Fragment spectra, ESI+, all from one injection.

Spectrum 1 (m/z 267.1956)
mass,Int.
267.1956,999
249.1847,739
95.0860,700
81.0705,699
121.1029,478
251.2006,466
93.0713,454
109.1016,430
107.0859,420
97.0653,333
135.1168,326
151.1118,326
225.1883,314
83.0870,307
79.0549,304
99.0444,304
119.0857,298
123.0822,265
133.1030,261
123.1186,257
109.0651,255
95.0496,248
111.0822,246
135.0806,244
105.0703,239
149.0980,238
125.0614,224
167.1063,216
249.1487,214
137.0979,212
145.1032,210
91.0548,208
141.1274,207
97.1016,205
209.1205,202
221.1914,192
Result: Assigned ions: 249.1847 C16H25O2+, 95.0860 C7H11+, 81.0705 C6H9+. Composition C16H27O3+; not identified further. Observed at 285 s.

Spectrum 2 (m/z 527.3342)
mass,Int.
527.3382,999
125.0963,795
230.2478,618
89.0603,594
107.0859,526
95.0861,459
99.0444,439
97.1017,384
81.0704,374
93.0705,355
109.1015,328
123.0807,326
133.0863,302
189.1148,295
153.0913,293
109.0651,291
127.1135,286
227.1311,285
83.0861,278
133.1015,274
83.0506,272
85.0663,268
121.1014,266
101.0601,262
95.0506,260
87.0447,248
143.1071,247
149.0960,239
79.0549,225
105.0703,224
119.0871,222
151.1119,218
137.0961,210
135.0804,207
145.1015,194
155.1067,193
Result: Main product ions: 125.0963 C8H13O+, 107.0859 C8H11+. C30H48NaO6+; most likely C30H48O6 as [M+Na]+. No structure assigned. Observed at 286 s.

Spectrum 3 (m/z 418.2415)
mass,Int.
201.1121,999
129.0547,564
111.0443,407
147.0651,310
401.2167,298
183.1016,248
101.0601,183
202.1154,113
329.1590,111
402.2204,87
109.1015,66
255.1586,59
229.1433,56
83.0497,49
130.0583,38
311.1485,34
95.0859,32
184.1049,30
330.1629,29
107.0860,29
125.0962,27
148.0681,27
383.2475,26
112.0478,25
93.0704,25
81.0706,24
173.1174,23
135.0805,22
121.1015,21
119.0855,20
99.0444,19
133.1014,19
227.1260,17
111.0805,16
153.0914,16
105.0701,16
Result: Best ion formula, uncertain: C20H36NO8+. This ion alone may not settle the call. Observed at 287 s.

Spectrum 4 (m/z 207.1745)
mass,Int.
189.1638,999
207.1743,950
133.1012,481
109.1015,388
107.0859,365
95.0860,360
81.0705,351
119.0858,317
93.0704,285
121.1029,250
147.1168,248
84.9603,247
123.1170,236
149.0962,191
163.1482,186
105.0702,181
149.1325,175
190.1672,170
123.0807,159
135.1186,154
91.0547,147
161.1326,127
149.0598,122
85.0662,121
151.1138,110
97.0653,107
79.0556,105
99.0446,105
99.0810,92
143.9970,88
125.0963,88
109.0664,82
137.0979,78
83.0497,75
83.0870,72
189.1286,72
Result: Peaks explained: 189.1638 C14H21+, 119.0858 C9H11+, 109.1015 C8H13+, 107.0859 C8H11+, 95.0860 C7H11+, 81.0705 C6H9+. Composition C14H23O+; not identified further. Observed at 289 s.

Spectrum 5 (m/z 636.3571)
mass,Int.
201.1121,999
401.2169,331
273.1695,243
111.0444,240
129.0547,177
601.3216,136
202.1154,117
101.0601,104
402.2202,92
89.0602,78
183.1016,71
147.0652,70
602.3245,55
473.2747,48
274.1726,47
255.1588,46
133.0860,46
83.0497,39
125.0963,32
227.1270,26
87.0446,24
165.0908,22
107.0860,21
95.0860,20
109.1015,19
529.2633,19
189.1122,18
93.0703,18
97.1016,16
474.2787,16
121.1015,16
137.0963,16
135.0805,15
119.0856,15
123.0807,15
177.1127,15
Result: Main product ions: 401.2169 C20H33O8+, 201.1121 C10H17O4+. C30H54NO13+; most likely C30H50O13 as [M+NH4]+. No structure assigned. Observed at 291 s.

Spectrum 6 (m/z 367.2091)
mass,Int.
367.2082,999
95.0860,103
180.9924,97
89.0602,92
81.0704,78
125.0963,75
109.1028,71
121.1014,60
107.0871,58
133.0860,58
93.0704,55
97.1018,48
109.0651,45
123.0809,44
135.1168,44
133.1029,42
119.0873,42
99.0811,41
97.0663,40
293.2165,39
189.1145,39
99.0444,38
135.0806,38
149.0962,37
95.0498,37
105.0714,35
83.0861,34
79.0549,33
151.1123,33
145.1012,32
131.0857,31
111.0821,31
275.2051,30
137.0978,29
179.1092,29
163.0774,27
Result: C18H32NaO6+; most likely C18H32O6 as [M+Na]+. No structure assigned. This ion alone may not settle the call. Observed at 291 s.

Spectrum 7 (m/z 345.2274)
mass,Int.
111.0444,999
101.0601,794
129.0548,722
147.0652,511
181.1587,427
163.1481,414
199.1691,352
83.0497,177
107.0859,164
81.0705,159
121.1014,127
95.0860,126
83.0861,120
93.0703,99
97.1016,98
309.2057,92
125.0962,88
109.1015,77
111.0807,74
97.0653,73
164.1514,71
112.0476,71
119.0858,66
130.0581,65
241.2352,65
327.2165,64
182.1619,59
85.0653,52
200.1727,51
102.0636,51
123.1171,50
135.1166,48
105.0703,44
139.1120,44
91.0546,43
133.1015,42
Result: C18H33O6+; most likely C18H32O6 as [M+H]+. No structure assigned. Observed at 292 s.
Chance of each structure for C18H32O6 [M+H]+: O=C(O)CCCCCCCCCCCOC(=O)CCCCC(=O)O (in silico) (12%); other (88%)

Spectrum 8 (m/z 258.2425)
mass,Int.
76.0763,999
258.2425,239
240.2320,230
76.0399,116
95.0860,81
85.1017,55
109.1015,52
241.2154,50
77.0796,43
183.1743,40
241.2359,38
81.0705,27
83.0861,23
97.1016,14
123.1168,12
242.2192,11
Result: Neutral formula C15H31NO2 ([M+H]+); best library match Lauric isopropanolamide, SMILES CCCCCCCCCCCC(=O)NCC(C)O. Chain, branch and double-bond positions are not determined. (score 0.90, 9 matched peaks). Observed at 304 s.

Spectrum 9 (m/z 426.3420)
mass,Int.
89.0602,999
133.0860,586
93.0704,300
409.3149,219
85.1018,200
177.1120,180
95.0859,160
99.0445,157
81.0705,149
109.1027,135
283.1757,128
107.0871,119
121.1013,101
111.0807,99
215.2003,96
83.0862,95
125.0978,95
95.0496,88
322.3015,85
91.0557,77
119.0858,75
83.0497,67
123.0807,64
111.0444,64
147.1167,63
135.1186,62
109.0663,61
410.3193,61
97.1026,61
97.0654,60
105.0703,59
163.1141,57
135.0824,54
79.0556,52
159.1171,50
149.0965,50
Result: Assigned ions: 409.3149 C21H45O7+, 177.1120 C8H17O4+, 95.0859 C7H11+, 93.0704 C7H9+, 89.0602 C4H9O2+, 85.1018 C6H13+. C21H48NO7+; most likely C21H44O7 as [M+NH4]+. No structure assigned. Observed at 305 s.
Chance of each structure for C21H44O7 [M+NH4]+: CCCCCCCCCOCCOCCOCCOCCOCCOCCO (49%); other (51%)

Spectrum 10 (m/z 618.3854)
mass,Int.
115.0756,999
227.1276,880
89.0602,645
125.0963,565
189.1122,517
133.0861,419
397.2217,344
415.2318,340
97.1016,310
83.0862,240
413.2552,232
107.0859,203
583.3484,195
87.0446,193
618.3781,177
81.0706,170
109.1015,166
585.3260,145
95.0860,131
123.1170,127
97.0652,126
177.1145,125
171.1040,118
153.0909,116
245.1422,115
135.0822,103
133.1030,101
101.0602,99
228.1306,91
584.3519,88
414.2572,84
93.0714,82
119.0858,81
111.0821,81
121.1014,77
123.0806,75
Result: Fragment formulas: 227.1276 C12H19O4+, 125.0963 C8H13O+, 115.0756 C6H11O2+, 89.0602 C4H9O2+. C31H56NO11+; most likely C31H52O11 as [M+NH4]+. No structure assigned. Observed at 307 s.

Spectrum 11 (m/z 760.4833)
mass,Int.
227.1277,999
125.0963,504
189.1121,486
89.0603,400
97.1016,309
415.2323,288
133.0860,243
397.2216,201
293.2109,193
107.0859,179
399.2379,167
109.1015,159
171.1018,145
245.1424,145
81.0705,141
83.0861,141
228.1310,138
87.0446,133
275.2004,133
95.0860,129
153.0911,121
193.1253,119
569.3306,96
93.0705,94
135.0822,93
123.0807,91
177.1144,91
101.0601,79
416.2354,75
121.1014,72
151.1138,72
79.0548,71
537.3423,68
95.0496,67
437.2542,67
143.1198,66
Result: Main product ions: 227.1277 C12H19O4+, 189.1121 C9H17O4+, 125.0963 C8H13O+. C39H70NO13+; most likely C39H66O13 as [M+NH4]+. No structure assigned. Observed at 310 s.

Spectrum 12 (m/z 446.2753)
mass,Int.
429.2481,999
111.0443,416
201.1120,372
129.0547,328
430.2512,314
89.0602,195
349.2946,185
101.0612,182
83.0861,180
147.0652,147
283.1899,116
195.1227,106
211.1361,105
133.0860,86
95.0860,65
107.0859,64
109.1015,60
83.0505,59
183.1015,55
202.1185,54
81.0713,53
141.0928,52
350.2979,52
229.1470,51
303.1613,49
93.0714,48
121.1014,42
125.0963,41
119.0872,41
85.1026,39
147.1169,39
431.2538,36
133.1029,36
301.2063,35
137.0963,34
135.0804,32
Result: Main product ions: 429.2481 C22H37O8+, 201.1120 C10H17O4+, 129.0547 C6H9O3+, 111.0443 C6H7O2+. Best ion formula, uncertain: C22H40NO8+. Observed at 311 s.

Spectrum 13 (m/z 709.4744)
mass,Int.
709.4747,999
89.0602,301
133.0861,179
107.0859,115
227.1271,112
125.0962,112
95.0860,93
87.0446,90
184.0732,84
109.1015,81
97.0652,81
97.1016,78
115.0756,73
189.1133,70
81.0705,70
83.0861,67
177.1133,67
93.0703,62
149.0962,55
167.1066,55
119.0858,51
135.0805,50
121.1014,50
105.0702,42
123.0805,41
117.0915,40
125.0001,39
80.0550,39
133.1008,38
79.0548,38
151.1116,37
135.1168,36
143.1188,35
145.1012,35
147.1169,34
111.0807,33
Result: C34H70NaO13+; most likely C34H70O13 as [M+Na]+. No structure assigned. Likely class: Organooxygen compounds. This ion alone may not settle the call. Observed at 311 s.

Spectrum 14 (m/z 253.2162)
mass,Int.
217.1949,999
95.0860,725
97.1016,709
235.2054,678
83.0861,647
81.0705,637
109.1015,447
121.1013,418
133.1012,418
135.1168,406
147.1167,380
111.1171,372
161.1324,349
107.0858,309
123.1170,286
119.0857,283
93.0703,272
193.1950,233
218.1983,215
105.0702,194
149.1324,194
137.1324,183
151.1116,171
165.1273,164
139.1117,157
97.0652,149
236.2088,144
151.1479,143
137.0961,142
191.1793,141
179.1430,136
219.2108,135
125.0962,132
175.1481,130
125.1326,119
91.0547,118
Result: Main product ions: 235.2054 C16H27O+, 217.1949 C16H25+, 97.1016 C7H13+, 95.0860 C7H11+. Composition C16H29O2+; not identified further. Observed at 312 s.

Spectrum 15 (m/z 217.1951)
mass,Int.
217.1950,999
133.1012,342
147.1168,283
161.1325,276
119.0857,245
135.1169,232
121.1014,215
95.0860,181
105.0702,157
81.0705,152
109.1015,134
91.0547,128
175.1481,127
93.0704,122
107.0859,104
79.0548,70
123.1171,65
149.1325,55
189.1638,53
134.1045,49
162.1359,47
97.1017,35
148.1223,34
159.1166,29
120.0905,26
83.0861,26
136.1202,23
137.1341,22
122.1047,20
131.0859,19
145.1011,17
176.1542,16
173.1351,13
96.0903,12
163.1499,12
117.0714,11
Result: Main product ions: 161.1325 C12H17+, 147.1168 C11H15+. Composition C16H25+; not identified further. Observed at 312 s.

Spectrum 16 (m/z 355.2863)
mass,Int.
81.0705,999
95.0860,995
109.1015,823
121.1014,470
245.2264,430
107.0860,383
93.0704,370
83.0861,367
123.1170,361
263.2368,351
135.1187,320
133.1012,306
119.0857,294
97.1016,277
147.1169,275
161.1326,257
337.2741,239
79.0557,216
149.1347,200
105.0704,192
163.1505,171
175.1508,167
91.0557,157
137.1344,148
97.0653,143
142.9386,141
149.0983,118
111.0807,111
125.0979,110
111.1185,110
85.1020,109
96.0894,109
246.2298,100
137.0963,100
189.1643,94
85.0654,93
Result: Assigned ions: 245.2264 C18H29+, 121.1014 C9H13+, 109.1015 C8H13+, 107.0860 C8H11+, 95.0860 C7H11+, 81.0705 C6H9+. Composition C21H39O4+; not identified further. Observed at 314 s.

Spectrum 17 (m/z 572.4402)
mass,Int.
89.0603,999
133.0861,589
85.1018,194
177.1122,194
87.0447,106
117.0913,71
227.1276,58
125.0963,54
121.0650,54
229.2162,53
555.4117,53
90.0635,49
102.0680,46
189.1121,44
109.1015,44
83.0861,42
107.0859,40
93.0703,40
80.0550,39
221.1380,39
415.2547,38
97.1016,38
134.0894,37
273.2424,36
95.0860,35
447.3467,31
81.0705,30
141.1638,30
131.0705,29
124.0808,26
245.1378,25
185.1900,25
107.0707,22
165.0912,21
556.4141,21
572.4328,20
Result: Assigned ions: 89.0603 C4H9O2+, 85.1018 C6H13+. C28H62NO10+; most likely C28H58O10 as [M+NH4]+. No structure assigned. Observed at 314 s.
Chance of each structure for C28H58O10 [M+NH4]+: CCCCCCCCCCOCCOCCOCCOCCOCCOCCOCCOCCOCCO (46%); CC(C)CCCCCCCOCCOCCOCCOCCOCCOCCOCCOCCOCCO (5%); other (49%)

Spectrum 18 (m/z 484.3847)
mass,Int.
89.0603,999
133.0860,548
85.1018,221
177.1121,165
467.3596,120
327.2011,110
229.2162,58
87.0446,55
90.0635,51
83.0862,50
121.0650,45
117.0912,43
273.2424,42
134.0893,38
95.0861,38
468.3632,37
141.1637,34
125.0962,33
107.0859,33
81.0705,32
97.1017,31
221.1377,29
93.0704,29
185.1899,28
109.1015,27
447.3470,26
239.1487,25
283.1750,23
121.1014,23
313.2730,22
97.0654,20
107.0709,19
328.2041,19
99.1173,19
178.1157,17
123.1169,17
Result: Fragments: 177.1121 C8H17O4+, 89.0603 C4H9O2+, 85.1018 C6H13+. C24H54NO8+; most likely C24H50O8 as [M+NH4]+. No structure assigned. Observed at 315 s.
Chance of each structure for C24H50O8 [M+NH4]+: CCCCCCCCCCOCCOCCOCCOCCOCCOCCOCCO (50%); other (50%)

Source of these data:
Source given for the study: environmental samples
Instrument: Q Exactive
Study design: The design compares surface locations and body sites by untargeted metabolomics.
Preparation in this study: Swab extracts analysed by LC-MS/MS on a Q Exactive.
Sample: material: car surface swab
Data set: MS Human habitat Group 3
